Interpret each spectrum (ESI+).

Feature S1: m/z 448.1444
(81.032, 0.07) C5H5O+
(85.028, 0.06) C4H5O2+
(97.028, 0.24) C5H5O2+
(99.043, 0.12) C5H7O2+
(106.027, 0.50) C6H4NO+
(109.027, 0.33) C6H5O2+
(124.038, 1.00) C6H6NO2+
(125.043, 0.16)
(127.037, 0.51) C6H7O3+
(128.039, 0.09)
(145.048, 0.19) C6H9O4+
(232.059, 0.08) C12H10NO4+
(245.060, 0.06)
(250.069, 0.42) C12H12NO5+
(254.065, 0.06) C11H12NO6+
(268.079, 0.46) C12H14NO6+
(269.080, 0.11)
(286.092, 0.69)
(287.092, 0.08) C9H19O10+
(291.094, 0.08)
Call: Ion C18H26NO12+, likely [M+H]+ of C18H25NO12; structure open. RT 27 s.
Candidates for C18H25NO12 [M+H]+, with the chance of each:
O=C(OCC1OC(OC2(CO)OC(CO)C(O)C2O)C(O)C(O)C1O)c1cccnc1 (in silico), p=0.16
O=C(OCC1OC(OC2OC(CO)C(O)C(O)C2O)C(O)C(O)C1O)c1cccnc1 (in silico), p=0.05
not listed, p=0.79

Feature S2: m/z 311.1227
(84.042, 0.15) C4H6NO+
(91.053, 0.08) C7H7+ benzyl/tropylium
(95.046, 0.04) C6H7O+ (*c1ccc(O)cc1)
(103.053, 0.05)
(107.047, 0.03)
(119.048, 0.22) C8H7O+
(120.079, 0.41)
(123.041, 0.35) C7H7O2+
(130.051, 0.06)
(136.074, 1.00) C8H10NO+ tyrosine immonium
(137.075, 0.06)
(147.041, 0.28) C9H7O2+
(165.052, 0.50) C9H9O3+ (*C(Cc1ccc(O)cc1)C(=O)O)
(166.053, 0.05)
(166.083, 0.03)
(168.050, 0.08)
(182.078, 0.07) C9H12NO3+
(202.084, 0.10) C12H12NO2+
(248.087, 0.08) C13H14NO4+
(294.093, 0.04) C14H16NO6+
Call: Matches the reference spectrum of Glutamyltyrosine. Formula C14H18N2O6, ion [M+H]+, structure NC(CCC(O)=NC(Cc1ccc(O)cc1)C(=O)O)C(=O)O. (Organic acids and derivatives / Carboxylic acids and derivatives). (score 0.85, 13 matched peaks). RT 31 s.

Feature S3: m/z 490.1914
(97.025, 0.04)
(109.028, 0.05) C6H5O2+
(120.079, 0.27) C8H10N+
(121.083, 0.08)
(127.033, 0.06)
(132.081, 0.11)
(145.047, 0.06) C6H9O4+
(147.041, 0.04) C9H7O2+
(161.065, 0.04)
(166.084, 0.27) C9H12NO2+
(174.092, 0.06)
(178.084, 0.12) C10H12NO2+
(198.090, 0.08) C13H12NO+
(228.100, 0.06) C14H14NO2+
(240.078, 0.04) C18H10N+
(244.094, 0.19) C14H14NO3+
(246.109, 0.07) C14H16NO3+
(264.121, 0.34) C14H18NO4+
(265.119, 0.09) C18H17O2+
(282.130, 0.05) C14H20NO5+
(292.118, 0.61) C15H18NO5+
(293.120, 0.06)
(310.126, 1.00) C15H20NO6+
(311.128, 0.20)
(327.150, 0.04)
(365.108, 0.07)
(472.183, 0.11)
(473.183, 0.04)
Call: Ion C21H32NO12+, likely [M+H]+ of C21H31NO12; structure open. Likely class: Carboxylic acids and derivatives. RT 32 s.
Candidates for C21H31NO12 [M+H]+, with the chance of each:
O=C(O)C(Cc1ccccc1)NCC1(O)OCC(O)C(OC2OC(CO)C(O)C(O)C2O)C1O, p=0.24
O=C(O)C(Cc1ccccc1)NCC1(O)OC(CO)C(OC2OC(CO)C(O)C(O)C2O)C1O (in silico), p=0.06
not listed, p=0.70

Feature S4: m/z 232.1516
(85.026, 1.00) C4H5O2+
(110.971, 0.09)
(119.016, 0.07)
(144.098, 0.07)
(147.039, 0.05)
(173.078, 0.12) C8H13O4+
(182.031, 0.05)
(232.152, 0.15) C11H22NO4+ (precursor)
Call: Composition C11H22NO4+; not identified further. Likely class: Fatty Acyls. RT 37 s.

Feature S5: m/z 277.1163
(79.053, 0.03)
(84.044, 0.08) C4H6NO+
(103.054, 0.09) C8H7+
(107.045, 0.03)
(118.064, 0.04) C8H8N+
(131.046, 0.10)
(142.062, 0.03)
(167.069, 0.03)
(168.079, 0.39) C12H10N+
(169.081, 0.05)
(185.104, 0.82) C12H13N2+
(186.109, 0.11)
(231.110, 1.00) C13H15N2O2+
(232.112, 0.12)
(277.117, 0.21) C14H17N2O4+ (precursor)
Call: Ion C14H17N2O4+, likely [M+H]+ of C14H16N2O4; structure open. Likely class: Carboxylic acids and derivatives. RT 44 s.
Candidates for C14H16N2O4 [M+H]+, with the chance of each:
N#CCCC(NC(Cc1ccccc1)C(=O)O)C(=O)O (in silico), p=0.16
not listed, p=0.84

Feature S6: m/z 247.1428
(117.069, 0.06) C9H9+
(118.063, 0.44) C8H8N+
(119.068, 0.05)
(123.042, 0.07) C7H7O2+
(142.064, 0.10) C10H8N+
(143.070, 0.12)
(144.079, 0.34) C10H10N+
(145.083, 0.04)
(146.058, 1.00) C9H8NO+
(147.061, 0.08)
(170.057, 0.13) C11H8NO+
(188.068, 0.46) C11H10NO2+
(189.070, 0.04)
Call: Composition C14H19N2O2+; not identified further. Likely class: Carboxylic acids and derivatives. RT 78 s.

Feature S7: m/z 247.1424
(115.053, 0.04)
(118.063, 0.51) C8H8N+
(119.065, 0.07)
(142.063, 0.09) C10H8N+
(143.070, 0.11)
(144.079, 0.29) C10H10N+
(145.084, 0.03)
(146.058, 1.00) C9H8NO+
(147.062, 0.07)
(170.059, 0.10) C11H8NO+
(188.069, 0.36) C11H10NO2+
(189.071, 0.03)
Call: Composition C14H19N2O2+; not identified further. Likely class: Carboxylic acids and derivatives. RT 79 s.

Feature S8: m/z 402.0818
(119.048, 0.11) C8H7O+
(124.035, 0.12)
(147.042, 1.00) C9H7O2+
(148.047, 0.13)
(256.042, 0.04)
(279.046, 0.35) C13H11O7+
(280.050, 0.05)
Call: Composition C19H16NO9+; not identified further. Likely class: Carboxylic acids and derivatives. RT 144 s.

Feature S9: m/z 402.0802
(106.027, 0.03)
(119.047, 0.13) C8H7O+
(124.037, 0.12) C6H6NO2+
(147.042, 1.00) C9H7O2+
(148.044, 0.07)
(279.048, 0.41) C13H11O7+
(280.053, 0.03)
Call: Ion C19H16NO9+, likely [M+H]+ of C19H15NO9; structure open. Likely class: Carboxylic acids and derivatives. RT 149 s.
Candidates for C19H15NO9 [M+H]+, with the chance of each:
O=C(C=Cc1ccc(O)cc1)OC(C(=O)O)C(OC(=O)c1cccnc1)C(=O)O (in silico), p=0.21
not listed, p=0.79

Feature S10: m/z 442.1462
(120.043, 0.14) C7H6NO+
(147.041, 0.25)
(176.054, 0.24)
(295.092, 1.00)
(296.096, 0.15)
(433.752, 0.03)
Call: folic acid, Nc1nc(=O)c2nc(CNc3ccc(C(=O)NC(CCC(=O)O)C(=O)O)cc3)cnc2[nH]1; C19H19N7O6, [M+H]+. No standard was run. Likely class: Carboxylic acids and derivatives. RT 170 s.
Candidates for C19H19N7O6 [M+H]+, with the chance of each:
folic acid, Nc1nc(=O)c2nc(CNc3ccc(C(=O)NC(CCC(=O)O)C(=O)O)cc3)cnc2[nH]1, p=0.96
not listed, p=0.04

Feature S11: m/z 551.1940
(147.040, 0.02) C7H8NaO2+
(407.151, 0.06)
(449.156, 0.02)
(489.192, 0.15) C20H34NaO12+
(490.154, 0.01)
(490.194, 0.05)
(491.175, 0.05) C21H31O13+
(551.195, 1.00) C21H36NaO15+ (precursor)
Call: Ion C21H36NaO15+, likely [M+Na]+ of C21H36O15; structure open. RT 180 s.

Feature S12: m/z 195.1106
(80.048, 0.04) C5H6N+
(93.055, 0.03)
(107.048, 0.12) C7H7O+
(121.075, 0.21) C7H9N2+
(122.082, 0.26)
(123.090, 0.23) C7H11N2+
(124.093, 0.05)
(135.042, 0.18) C8H7O2+
(135.090, 0.06) C8H11N2+
(136.097, 0.05)
(139.086, 0.03)
(149.104, 1.00) C9H13N2+
(150.109, 0.12)
Call: Ion C10H15N2O2+, likely [M+H]+ of C10H14N2O2; structure open. Likely class: Diazines. RT 191 s.
Candidates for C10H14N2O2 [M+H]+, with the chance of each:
4-(5,6-dimethylpyrazin-2-yl)butanoic acid, Cc1ncc(CCCC(=O)O)nc1C, p=0.10
Cc1cnc(C)c(CCCC(=O)O)n1 (in silico), p=0.07
Cc1cnc(CCCC(=O)O)c(C)n1 (in silico), p=0.04
not listed, p=0.79

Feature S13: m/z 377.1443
(129.102, 0.06) C6H13N2O+
(147.040, 0.04) C4H7N2O4+
(172.086, 0.22)
(173.086, 0.07)
(199.079, 0.06) C7H11N4O3+
(200.078, 0.06)
(210.015, 0.05)
(243.085, 1.00)
(244.090, 0.29)
(375.128, 0.04)
(377.144, 0.31) C17H21N4O6+ (precursor)
Call: Riboflavin, Cc1cc2nc3c(=O)[nH]c(=O)nc-3n(CC(O)C(O)C(O)CO)c2cc1C; C17H20N4O6, [M+H]+. No standard was run. Likely class: Pteridines and derivatives. RT 198 s.
Candidates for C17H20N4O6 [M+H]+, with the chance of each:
Riboflavin, Cc1cc2nc3c(=O)[nH]c(=O)nc-3n(CC(O)C(O)C(O)CO)c2cc1C, p=0.93
not listed, p=0.07

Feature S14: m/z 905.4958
(101.070, 0.16) C4H9N2O+
(173.127, 0.14) C8H17N2O2+
(201.122, 0.17) C9H17N2O3+
(228.132, 0.25) C10H18N3O3+
(311.169, 0.17)
(329.180, 1.00)
(330.180, 0.15)
(371.191, 0.12)
(428.250, 0.51)
(429.250, 0.11)
(478.247, 0.14)
(499.261, 0.12)
(511.288, 0.14)
(529.297, 0.39)
(530.305, 0.12)
(598.320, 0.16)
(616.331, 0.17)
(681.358, 0.18)
(699.368, 0.33)
(700.372, 0.14)
(717.375, 0.15)
(752.394, 0.25)
(770.408, 0.39)
(771.403, 0.18)
(788.417, 0.33)
(789.419, 0.11)
(869.478, 0.13)
(905.492, 0.67) C38H69N10O15+ (precursor)
Call: Ion C38H69N10O15+, likely [M+H]+ of C38H68N10O15; structure open. RT 202 s.
Candidates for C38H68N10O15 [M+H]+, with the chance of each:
CC(NC(=O)C(NC(=O)C(CO)NC(=O)C(NC(=O)C(NC(=O)C(CCC(N)=O)NC(=O)C(NC(=O)C(N)C(C)O)C(C)C)C(C)C)C(C)O)C(C)O)C(=O)NC(C(=O)O)C(C)C, p=0.10
CC(C)CC(NC(=O)C(N)CO)C(=O)NC(CCC(N)=O)C(=O)NC(C(=O)NC(C(=O)NC(CO)C(=O)NC(C(=O)NC(C)C(=O)NC(C(=O)O)C(C)C)C(C)O)C(C)O)C(C)C (in silico), p=0.04
not listed, p=0.86

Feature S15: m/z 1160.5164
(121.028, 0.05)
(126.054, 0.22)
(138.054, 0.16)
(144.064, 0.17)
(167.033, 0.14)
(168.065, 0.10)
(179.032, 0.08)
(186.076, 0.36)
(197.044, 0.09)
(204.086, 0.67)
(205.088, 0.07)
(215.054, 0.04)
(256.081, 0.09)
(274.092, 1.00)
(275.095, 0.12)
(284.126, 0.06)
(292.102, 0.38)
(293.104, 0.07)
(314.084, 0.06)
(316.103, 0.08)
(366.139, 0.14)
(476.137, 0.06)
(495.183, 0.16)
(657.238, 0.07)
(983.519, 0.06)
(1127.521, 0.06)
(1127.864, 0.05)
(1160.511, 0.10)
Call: No annotation. RT 255 s.

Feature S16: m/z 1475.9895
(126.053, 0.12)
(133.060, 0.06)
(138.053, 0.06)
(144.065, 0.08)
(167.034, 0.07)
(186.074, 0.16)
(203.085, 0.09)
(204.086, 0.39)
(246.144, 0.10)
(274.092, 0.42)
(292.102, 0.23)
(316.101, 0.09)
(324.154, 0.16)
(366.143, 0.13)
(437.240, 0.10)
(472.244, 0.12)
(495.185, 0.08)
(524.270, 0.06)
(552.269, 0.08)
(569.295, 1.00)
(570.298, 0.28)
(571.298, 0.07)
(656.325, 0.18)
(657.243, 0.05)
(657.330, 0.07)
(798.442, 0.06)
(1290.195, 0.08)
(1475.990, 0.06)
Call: Unknown. RT 268 s.

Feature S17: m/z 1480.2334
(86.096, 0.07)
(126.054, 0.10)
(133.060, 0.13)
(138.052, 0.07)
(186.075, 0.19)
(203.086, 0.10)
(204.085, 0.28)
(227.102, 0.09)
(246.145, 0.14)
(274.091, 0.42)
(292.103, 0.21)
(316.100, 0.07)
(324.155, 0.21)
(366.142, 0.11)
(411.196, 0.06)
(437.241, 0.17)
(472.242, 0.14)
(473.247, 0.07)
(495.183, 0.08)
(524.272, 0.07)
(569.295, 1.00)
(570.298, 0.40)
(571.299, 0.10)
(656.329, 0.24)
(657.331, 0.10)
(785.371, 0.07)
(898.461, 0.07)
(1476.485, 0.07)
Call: No confident match or formula. RT 269 s.

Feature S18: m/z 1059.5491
(83.048, 0.10) C5H7O+
(86.093, 0.03)
(111.042, 0.33) C6H7O2+
(141.016, 0.06) C6H5O4+
(153.053, 0.12) C8H9O3+
(171.063, 0.44) C8H11O4+
(231.084, 1.00) C10H15O6+
(232.086, 0.06)
(365.214, 0.03)
(419.332, 0.03)
(437.338, 0.04)
(453.250, 0.04)
(455.352, 0.04) C30H47O3+
(583.326, 0.04)
(983.511, 0.04)
Call: Ion C52H83O22+, likely [M+H]+ of C52H82O22; structure open. RT 315 s.
Candidates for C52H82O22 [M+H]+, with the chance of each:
CC(=O)OC1C(C)OC(OC2C(O)C3(C)CCC4(C)C(=CCC5C6(C)CCC(OC7OC(C(=O)O)C(O)C(O)C7OC7OC(CO)C(O)C(O)C7O)C(C)(CO)C6CCC54C)C3CC2(C)CO)C(OC(C)=O)C1O (in silico), p=0.11
not listed, p=0.89

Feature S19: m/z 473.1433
(133.026, 0.07) C8H5O2+
(134.033, 0.03)
(149.022, 1.00) C8H5O3+
(150.023, 0.05)
(175.036, 0.05) C10H7O3+
(193.047, 0.51) C10H9O4+
(194.051, 0.04)
(297.039, 0.12) C16H9O6+
(341.063, 0.74) C18H13O7+
(342.068, 0.15)
(343.075, 0.05) C18H15O7+
(359.073, 0.14) C18H15O8+
(360.084, 0.03)
(385.090, 0.91) C20H17O8+
(386.091, 0.19)
(413.119, 0.03)
(429.117, 0.73) C22H21O9+
(430.118, 0.17)
(431.130, 0.06) C22H23O9+
(473.143, 0.80) C24H25O10+ (precursor)
Call: Ion C24H25O10+, likely [M+H]+ of C24H24O10; structure open. RT 335 s.
Candidates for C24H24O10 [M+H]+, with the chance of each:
O=C1OCCOCCOC(=O)c2ccc(cc2)C(=O)OCCOCCOC(=O)c2ccc1cc2, p=0.49
O=C1OCCOCCOC(=O)c2cccc(c2)C(=O)OCCOCCOC(=O)c2cccc1c2, p=0.10
O=C1OCCOCCOC(=O)c2ccccc2C(=O)OCCOCCOC(=O)c2ccccc21, p=0.05
not listed, p=0.36

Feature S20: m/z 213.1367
(84.959, 0.03)
(91.052, 0.04)
(121.074, 0.18) C7H9N2+
(122.082, 1.00)
(123.086, 0.09)
(135.089, 0.03)
(213.136, 0.28) C14H17N2+ (precursor)
Call: Ion C14H17N2+, likely [M+H]+ of C14H16N2; structure open. RT 336 s.
Candidates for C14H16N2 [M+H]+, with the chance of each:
3,5-dimethyl-2-(2-phenylethyl)pyrazine, Cc1cnc(CCc2ccccc2)c(C)n1, p=0.09
2,5-dimethyl-3-(2-phenylethyl)pyrazine, Cc1cnc(C)c(CCc2ccccc2)n1 (in silico), p=0.03
not listed, p=0.88

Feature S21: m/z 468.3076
(86.095, 0.07) C5H12N+
(104.105, 0.26) C5H14NO+
(124.997, 0.06) C2H6O4P+
(184.071, 1.00) C5H15NO4P+
(185.074, 0.05)
(285.239, 0.05) C17H33O3+
(450.296, 0.05) C22H45NO6P+
(468.307, 0.13) C22H47NO7P+ (precursor)
Call: Level 3: LPC 14:0 | C22H46NO7P | [M+H]+. RT 384 s.

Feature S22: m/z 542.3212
(86.095, 0.05) C5H12N+
(104.105, 0.32) C5H14NO+
(146.979, 0.20) C2H5NaO4P+
(184.071, 0.12)
(337.274, 0.12)
(338.273, 0.04)
(483.248, 1.00) C23H41NaO7P+
(484.252, 0.30)
(485.254, 0.04)
(542.322, 0.16) C26H50NNaO7P+ (precursor)
Call: Ion C26H50NNaO7P+, likely [M+Na]+ of C26H50NO7P; structure open. Likely class: Glycerophospholipids. RT 406 s.

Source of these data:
Source given for the study: food metagenome
MS platform: maXis
Material: ready-to-use supplementary food
Method: C18 RP-UHPLC maXis positive
Extract: methanol
Study: Peanut powders and RUSF
Tags: food
Accession: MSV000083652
